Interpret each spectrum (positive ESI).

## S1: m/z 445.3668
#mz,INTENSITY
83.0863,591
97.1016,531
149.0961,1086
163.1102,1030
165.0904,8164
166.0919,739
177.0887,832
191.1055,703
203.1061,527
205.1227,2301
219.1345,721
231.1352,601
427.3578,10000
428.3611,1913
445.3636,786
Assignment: Fragment formulas: 427.3578 C29H47O2+, 205.1227 C13H17O2+, 177.0887 C11H13O2+, 165.0904 C10H13O2+, 163.1102 C11H15O+, 149.0961 C10H13O+. Composition C29H49O3+; not identified further. Class: Prenol lipids. Confidence 1.00. It comes off at 10.0 min.

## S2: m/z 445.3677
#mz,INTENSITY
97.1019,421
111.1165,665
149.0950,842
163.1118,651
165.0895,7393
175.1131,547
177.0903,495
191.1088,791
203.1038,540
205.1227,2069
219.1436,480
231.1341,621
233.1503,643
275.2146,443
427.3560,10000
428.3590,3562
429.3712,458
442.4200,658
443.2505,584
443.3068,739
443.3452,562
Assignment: Fragments: 427.3560 C29H47O2+, 205.1227 C13H17O2+, 165.0895 C10H13O2+, 163.1118 C11H15O+, 149.0950 C10H13O+, 111.1165 C8H15+. Composition C29H49O3+; not identified further. Confidence 1.00. It comes off at 10.1 min.

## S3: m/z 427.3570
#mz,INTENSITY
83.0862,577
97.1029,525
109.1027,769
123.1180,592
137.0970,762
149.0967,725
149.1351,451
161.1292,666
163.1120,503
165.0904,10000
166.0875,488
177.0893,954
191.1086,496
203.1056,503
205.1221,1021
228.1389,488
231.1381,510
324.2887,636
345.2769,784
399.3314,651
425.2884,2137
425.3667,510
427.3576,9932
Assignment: Fragment formulas: 205.1221 C13H17O2+, 177.0893 C11H13O2+, 165.0904 C10H13O2+. Composition C29H47O2+; not identified further. Class: Prenol lipids. Confidence 0.99. It comes off at 10.2 min.
Possible structures for C29H46O2 [M+H]+ (probability): CC(C)=CCCC(C)=CCCC(C)CCCC1(C)CCc2c(C)c(O)c(C)c(C)c2O1, p=43%; C=CC(C(C)CCC=C(C)CCCC(C)C)C1(C)CCc2c(C)c(O)c(C)c(C)c2O1, p=5%; CC(C)=CCCC(C)=CCCC(C)=CCCC(C)CCc1c(C)c(O)c(C)c(C)c1O, p=3%; none of these, p=49%

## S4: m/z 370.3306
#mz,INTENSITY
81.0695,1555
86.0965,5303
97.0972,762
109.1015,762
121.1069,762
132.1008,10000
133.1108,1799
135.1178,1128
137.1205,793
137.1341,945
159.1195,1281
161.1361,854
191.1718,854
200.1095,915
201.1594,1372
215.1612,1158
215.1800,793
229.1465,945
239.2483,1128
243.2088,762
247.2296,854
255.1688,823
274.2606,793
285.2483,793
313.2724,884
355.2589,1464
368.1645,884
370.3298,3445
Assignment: Fragment formulas: 132.1008 C6H14NO2+, 86.0965 C5H12N+. Composition C22H44NO3+; not identified further. Confidence 0.98. It comes off at 10.2 min.

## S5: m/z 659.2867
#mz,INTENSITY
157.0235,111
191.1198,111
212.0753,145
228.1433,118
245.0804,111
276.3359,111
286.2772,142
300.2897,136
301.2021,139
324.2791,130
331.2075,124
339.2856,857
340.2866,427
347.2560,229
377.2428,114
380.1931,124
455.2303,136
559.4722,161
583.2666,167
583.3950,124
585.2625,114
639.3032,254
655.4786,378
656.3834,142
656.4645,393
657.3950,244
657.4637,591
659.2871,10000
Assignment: Unassigned. It comes off at 10.2 min.

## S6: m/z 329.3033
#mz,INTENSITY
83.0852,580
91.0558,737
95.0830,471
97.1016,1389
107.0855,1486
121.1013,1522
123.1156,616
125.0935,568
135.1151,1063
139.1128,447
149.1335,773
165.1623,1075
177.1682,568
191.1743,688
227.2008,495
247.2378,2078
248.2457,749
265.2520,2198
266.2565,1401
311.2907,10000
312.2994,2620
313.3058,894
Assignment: Peaks explained: 311.2907 C20H39O2+, 265.2520 C18H33O+, 121.1013 C9H13+. Ion C20H41O3+, likely [M+H]+ of C20H40O3; structure open. Confidence 0.96. It comes off at 10.3 min.
Possible structures for C20H40O3 [M+H]+ (probability): ethyl 12-hydroxyoctadecanoate, CCCCCCC(O)CCCCCCCCCCC(=O)OCC, p=9%; ethyl 10-hydroxyoctadecanoate, CCCCCCCCC(O)CCCCCCCCC(=O)OCC, p=7%; ethyl 9-hydroxyoctadecanoate, CCCCCCCCCC(O)CCCCCCCC(=O)OCC, p=6%; none of these, p=78%

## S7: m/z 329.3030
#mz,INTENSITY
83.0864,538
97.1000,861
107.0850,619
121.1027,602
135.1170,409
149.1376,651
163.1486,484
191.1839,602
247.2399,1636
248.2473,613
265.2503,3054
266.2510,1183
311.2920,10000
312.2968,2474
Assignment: Fragment formulas: 311.2920 C20H39O2+, 265.2503 C18H33O+, 247.2399 C18H31+, 107.0850 C8H11+, 97.1000 C7H13+, 83.0864 C6H11+. Ion C20H41O3+, likely [M+H]+ of C20H40O3; structure open. Class: Fatty Acyls. Confidence 0.97. It comes off at 10.3 min.
Possible structures for C20H40O3 [M+H]+ (probability): ethyl 12-hydroxyoctadecanoate, CCCCCCC(O)CCCCCCCCCCC(=O)OCC, p=9%; ethyl 10-hydroxyoctadecanoate, CCCCCCCCC(O)CCCCCCCCC(=O)OCC, p=7%; ethyl 9-hydroxyoctadecanoate, CCCCCCCCCC(O)CCCCCCCC(=O)OCC, p=6%; none of these, p=78%

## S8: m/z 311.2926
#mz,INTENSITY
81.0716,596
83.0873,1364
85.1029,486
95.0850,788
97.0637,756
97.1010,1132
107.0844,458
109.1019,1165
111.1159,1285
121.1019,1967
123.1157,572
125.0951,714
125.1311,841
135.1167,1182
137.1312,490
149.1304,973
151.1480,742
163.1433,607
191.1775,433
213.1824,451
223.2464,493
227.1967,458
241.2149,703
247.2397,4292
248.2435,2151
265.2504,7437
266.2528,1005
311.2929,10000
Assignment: Fragment formulas: 265.2504 C18H33O+, 247.2397 C18H31+, 121.1019 C9H13+, 111.1159 C8H15+. Ion C20H39O2+, likely [M+H]+ of C20H38O2; structure open. Class: Fatty Acyls. Confidence 0.97. It comes off at 10.3 min.

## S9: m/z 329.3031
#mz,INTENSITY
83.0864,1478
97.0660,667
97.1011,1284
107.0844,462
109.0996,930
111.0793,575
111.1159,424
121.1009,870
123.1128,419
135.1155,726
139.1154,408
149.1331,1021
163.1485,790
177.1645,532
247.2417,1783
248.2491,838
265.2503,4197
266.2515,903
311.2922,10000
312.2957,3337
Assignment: Fragments: 311.2922 C20H39O2+, 265.2503 C18H33O+, 247.2417 C18H31+, 149.1331 C11H17+, 97.1011 C7H13+, 83.0864 C6H11+. Ion C20H41O3+, likely [M+H]+ of C20H40O3; structure open. Confidence 0.98. It comes off at 10.3 min.
Possible structures for C20H40O3 [M+H]+ (probability): ethyl 12-hydroxyoctadecanoate, CCCCCCC(O)CCCCCCCCCCC(=O)OCC, p=9%; ethyl 10-hydroxyoctadecanoate, CCCCCCCCC(O)CCCCCCCCC(=O)OCC, p=7%; ethyl 9-hydroxyoctadecanoate, CCCCCCCCCC(O)CCCCCCCC(=O)OCC, p=6%; none of these, p=78%

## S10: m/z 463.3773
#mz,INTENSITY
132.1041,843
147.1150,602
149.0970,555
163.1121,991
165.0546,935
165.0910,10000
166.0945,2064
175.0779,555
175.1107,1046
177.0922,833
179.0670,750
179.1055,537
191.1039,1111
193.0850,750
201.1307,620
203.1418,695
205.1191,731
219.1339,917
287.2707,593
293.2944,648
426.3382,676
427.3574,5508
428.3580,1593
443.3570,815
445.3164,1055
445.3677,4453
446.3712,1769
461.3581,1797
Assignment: Fragments: 427.3574 C29H47O2+, 165.0910 C10H13O2+. Ion formula probably C29H51O4+. Confidence 0.88. It comes off at 10.4 min.

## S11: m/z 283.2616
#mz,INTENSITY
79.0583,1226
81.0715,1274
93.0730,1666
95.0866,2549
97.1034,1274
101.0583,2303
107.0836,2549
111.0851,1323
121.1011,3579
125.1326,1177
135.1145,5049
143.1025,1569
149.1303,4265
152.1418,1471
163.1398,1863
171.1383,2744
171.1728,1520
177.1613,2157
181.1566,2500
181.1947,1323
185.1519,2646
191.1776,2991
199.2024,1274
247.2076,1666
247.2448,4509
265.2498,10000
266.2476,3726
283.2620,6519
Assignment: Fragment formulas: 265.2498 C18H33O+, 185.1519 C11H21O2+, 171.1383 C10H19O2+, 149.1303 C11H17+, 135.1145 C10H15+, 121.1011 C9H13+. Composition C18H35O2+; not identified further. Confidence 1.00. It comes off at 10.5 min.

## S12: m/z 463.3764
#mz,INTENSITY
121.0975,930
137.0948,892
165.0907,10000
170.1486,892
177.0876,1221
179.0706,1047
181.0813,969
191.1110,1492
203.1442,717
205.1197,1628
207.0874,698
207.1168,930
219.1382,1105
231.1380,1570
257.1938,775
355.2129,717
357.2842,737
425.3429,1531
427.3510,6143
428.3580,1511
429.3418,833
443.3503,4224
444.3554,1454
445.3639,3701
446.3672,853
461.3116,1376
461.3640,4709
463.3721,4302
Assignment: Main product ions: 445.3639 C29H49O3+, 427.3510 C29H47O2+, 231.1380 C15H19O2+, 219.1382 C14H19O2+, 205.1197 C13H17O2+, 165.0907 C10H13O2+. Ion formula probably C29H51O4+. Confidence 0.83. It comes off at 10.5 min.

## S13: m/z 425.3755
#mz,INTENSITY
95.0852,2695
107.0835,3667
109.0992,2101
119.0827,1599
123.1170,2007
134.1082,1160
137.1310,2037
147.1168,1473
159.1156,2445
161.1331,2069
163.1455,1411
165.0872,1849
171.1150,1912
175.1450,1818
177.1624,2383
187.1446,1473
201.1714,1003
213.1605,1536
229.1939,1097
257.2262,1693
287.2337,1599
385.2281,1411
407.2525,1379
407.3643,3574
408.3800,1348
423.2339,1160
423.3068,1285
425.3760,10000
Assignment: Fragment formulas: 407.3643 C30H47+, 107.0835 C8H11+, 95.0852 C7H11+. Composition C30H49O+; not identified further. Confidence 0.99. It comes off at 10.9 min.

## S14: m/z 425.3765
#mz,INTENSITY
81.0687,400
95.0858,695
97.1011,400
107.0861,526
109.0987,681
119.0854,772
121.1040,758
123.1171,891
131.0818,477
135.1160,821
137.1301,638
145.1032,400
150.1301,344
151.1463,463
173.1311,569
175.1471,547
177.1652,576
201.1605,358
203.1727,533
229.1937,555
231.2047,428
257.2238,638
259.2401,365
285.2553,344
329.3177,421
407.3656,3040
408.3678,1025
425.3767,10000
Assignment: Assigned ions: 407.3656 C30H47+, 257.2238 C19H29+, 135.1160 C10H15+, 123.1171 C9H15+, 119.0854 C9H11+, 95.0858 C7H11+. Composition C30H49O+; not identified further. Confidence 1.00. It comes off at 10.9 min.
Possible structures for C30H50O2 [M+H-H2O]+ (probability): Betulin, C=C(C)C1CCC2(CO)CCC3(C)C(CCC4C5(C)CCC(O)C(C)(C)C5CCC43C)C12, p=11%; none of these, p=89%

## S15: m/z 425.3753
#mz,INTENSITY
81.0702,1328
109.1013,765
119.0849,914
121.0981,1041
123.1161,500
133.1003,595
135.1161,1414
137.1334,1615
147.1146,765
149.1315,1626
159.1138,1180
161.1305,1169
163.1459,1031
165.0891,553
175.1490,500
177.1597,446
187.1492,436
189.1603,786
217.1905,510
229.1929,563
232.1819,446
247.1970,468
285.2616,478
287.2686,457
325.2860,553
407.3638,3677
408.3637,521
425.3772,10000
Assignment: Assigned ions: 407.3638 C30H47+, 149.1315 C11H17+, 135.1161 C10H15+. Composition C30H49O+; not identified further. Confidence 0.99. It comes off at 10.9 min.

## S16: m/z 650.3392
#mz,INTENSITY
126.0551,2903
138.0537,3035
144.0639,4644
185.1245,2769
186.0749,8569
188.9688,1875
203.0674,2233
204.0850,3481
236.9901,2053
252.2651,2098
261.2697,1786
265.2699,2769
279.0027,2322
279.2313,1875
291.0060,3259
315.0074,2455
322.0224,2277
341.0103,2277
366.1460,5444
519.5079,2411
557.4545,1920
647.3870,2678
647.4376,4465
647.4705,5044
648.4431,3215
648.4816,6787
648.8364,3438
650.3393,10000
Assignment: Unassigned. It comes off at 11.0 min.

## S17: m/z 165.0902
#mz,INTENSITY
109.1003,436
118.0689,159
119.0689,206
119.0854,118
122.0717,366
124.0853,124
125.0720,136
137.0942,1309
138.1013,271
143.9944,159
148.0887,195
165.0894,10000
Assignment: Assigned ions: 137.0942 C9H13O+, 119.0854 C9H11+, 109.1003 C8H13+. Ion C10H13O2+, likely [M+H]+ of C10H12O2; structure open. Confidence 0.90. It comes off at 11.1 min.

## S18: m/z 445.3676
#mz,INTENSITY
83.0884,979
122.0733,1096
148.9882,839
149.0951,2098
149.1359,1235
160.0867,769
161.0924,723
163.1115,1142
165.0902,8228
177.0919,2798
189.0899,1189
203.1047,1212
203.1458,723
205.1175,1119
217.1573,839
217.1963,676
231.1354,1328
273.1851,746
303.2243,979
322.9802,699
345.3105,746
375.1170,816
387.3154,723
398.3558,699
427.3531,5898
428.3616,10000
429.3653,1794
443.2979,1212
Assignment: Composition C29H49O3+; not identified further. Confidence 1.00. It comes off at 11.1 min.

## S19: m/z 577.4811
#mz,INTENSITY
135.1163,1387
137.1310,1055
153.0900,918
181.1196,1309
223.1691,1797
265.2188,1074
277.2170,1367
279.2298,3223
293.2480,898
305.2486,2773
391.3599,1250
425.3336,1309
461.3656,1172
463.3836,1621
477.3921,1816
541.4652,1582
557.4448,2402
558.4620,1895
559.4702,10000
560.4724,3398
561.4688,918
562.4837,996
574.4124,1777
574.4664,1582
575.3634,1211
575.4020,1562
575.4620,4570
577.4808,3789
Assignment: Peaks explained: 559.4702 C36H63O4+, 477.3921 C30H53O4+, 305.2486 C20H33O2+, 279.2298 C18H31O2+. Ion formula probably C36H65O5+. Confidence 0.83. It comes off at 11.2 min.

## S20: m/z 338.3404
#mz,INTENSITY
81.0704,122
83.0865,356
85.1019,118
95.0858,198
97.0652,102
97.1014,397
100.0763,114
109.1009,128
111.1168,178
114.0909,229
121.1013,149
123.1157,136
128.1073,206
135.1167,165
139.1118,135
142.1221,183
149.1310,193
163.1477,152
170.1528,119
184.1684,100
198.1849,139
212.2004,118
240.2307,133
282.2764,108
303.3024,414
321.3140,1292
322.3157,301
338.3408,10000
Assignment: Losses: H3N (ammonia) to 321.3140. FA 22:1 amide, C22H43NO, [M+H]+ (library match). It comes off at 11.4 min.

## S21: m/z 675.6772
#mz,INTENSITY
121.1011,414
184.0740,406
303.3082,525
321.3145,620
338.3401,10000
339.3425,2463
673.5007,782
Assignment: Peaks explained: 338.3401 C22H44NO+, 321.3145 C22H41O+, 121.1011 C9H13+. Composition C44H87N2O2+; not identified further. Confidence 0.99. It comes off at 11.5 min.

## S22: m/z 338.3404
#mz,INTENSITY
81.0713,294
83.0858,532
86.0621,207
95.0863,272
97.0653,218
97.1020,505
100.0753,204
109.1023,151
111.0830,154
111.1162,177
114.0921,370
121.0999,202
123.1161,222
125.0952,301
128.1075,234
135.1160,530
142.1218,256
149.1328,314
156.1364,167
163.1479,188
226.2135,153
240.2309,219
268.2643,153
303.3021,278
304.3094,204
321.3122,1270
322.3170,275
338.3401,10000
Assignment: Fragments: 321.3122 C22H41O+, 83.0858 C6H11+. Ion C22H44NO+, likely [M+H]+ of C22H43NO; structure open. Confidence 0.97. It comes off at 11.6 min.

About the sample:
Organism: Mus musculus
MS platform: maXis
Study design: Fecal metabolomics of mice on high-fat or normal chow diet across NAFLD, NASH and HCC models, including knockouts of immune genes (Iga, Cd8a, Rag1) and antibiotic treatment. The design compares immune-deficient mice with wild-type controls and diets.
Run details: time: 5 months; health: FVB, NASH driven HCC; material: feces; treatment: high-fat diet; extract: ethanol-water (9:1); method: reverse phase C18, ESI positive, maXis Impact HD; antibiotics: none; strain: FVB
Dataset: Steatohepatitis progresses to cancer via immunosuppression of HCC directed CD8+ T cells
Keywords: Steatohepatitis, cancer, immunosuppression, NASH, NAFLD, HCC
